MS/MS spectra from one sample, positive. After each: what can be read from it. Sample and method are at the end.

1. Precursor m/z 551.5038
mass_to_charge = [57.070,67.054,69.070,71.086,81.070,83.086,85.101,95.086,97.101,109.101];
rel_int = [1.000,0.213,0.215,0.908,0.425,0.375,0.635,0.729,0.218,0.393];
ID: The ion is C35H67O4+. Class: Glycerolipids. Estimated probability 1.00. It comes off at 1376 s.
Assigned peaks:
m/z 57.070 C4H9+
m/z 67.054 C5H7+
m/z 69.070 C5H9+
m/z 71.086 C5H11+
m/z 81.070 C6H9+
m/z 83.086 C6H11+
m/z 85.101 C6H13+
m/z 95.086 C7H11+
m/z 97.101 C7H13+
m/z 109.101 C8H13+

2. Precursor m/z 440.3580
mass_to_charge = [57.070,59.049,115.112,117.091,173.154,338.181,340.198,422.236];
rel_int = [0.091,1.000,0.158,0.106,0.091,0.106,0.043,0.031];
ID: Likely formula C22H46O7 ([M+NH4]+, ion C22H50NO7+). Class: Organooxygen compounds. Estimated probability 0.97. It comes off at 1144 s.
Assigned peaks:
m/z 57.070 C4H9+
m/z 59.049 C3H7O+
m/z 115.112 C7H15O+
m/z 117.091 C6H13O2+
m/z 173.154 C10H21O2+
Structure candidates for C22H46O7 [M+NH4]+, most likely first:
44% CCCCOCC(C)OCC(C)OCC(C)OCC(C)OCC(C)OCC(C)O
14% CCCCOC(C)COC(C)COC(C)COC(C)COC(C)COC(C)CO
5% CC(C)COC(C)COC(C)COC(C)COC(C)COC(C)COC(C)CO
37% something else

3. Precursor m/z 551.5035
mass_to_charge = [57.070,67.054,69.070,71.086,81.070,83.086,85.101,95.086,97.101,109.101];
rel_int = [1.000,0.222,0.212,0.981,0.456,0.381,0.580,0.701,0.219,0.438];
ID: The ion is C35H67O4+. Class: Glycerolipids. Estimated probability 1.00. It comes off at 1432 s.
Assigned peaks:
m/z 57.070 C4H9+
m/z 67.054 C5H7+
m/z 69.070 C5H9+
m/z 71.086 C5H11+
m/z 81.070 C6H9+
m/z 83.086 C6H11+
m/z 85.101 C6H13+
m/z 95.086 C7H11+
m/z 97.101 C7H13+
m/z 109.101 C8H13+

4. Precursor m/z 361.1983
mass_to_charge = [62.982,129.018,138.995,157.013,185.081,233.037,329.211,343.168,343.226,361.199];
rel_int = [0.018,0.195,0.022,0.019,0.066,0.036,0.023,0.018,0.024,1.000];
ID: Likely formula C19H30O5 ([M+Na]+, ion C19H30NaO5+). Estimated probability 0.92. It comes off at 1178 s.
Assigned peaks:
m/z 129.018 C5H5O4+
m/z 157.013 C6H5O5+
m/z 185.081 C9H13O4+
m/z 361.199 C19H30NaO5+ precursor
Structure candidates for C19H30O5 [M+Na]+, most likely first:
28% idebenone, COC1=C(OC)C(=O)C(CCCCCCCCCCO)=C(C)C1=O
6% CC(=O)C1(C)CCC2CC(C)(C(=O)CO)CCC2(C)C1CC(=O)O
3% CC1(C(=O)O)CCC2C(CCC3CC(O)CCC32C)C1CC(=O)O
63% something else

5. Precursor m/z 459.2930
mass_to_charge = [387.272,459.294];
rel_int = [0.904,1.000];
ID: Likely formula C22H44O8 ([M+Na]+, ion C22H44NaO8+). Estimated probability 0.97. It comes off at 1138 s.
Assigned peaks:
m/z 387.272 C19H40NaO6+ (loss of C3H4O2)
m/z 459.294 C22H44NaO8+ precursor
Structure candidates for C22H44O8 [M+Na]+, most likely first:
15% CCCCCCCCCOCCOCCOCCOCCOCCOCCC(=O)O (in silico)
85% something else

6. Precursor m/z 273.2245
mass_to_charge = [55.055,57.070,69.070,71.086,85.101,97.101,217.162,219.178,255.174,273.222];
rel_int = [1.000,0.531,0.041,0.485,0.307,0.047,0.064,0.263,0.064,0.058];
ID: Likely formula C16H32OS ([M+H]+, ion C16H33OS+). Estimated probability 0.79. It comes off at 1237 s.
Assigned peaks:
m/z 55.055 C4H7+
m/z 57.070 C4H9+
m/z 69.070 C5H9+
m/z 71.086 C5H11+
m/z 85.101 C6H13+
m/z 97.101 C7H13+
m/z 217.162 C12H25OS+ (loss of C4H8)
m/z 219.178 C12H27OS+ (loss of C4H6)

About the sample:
MS platform: Q Exactive HF
Setting: river, Luxembourg monitoring
Material: river surface water
Method: LC-HRMS Q Exactive HF, positive mode
Extract: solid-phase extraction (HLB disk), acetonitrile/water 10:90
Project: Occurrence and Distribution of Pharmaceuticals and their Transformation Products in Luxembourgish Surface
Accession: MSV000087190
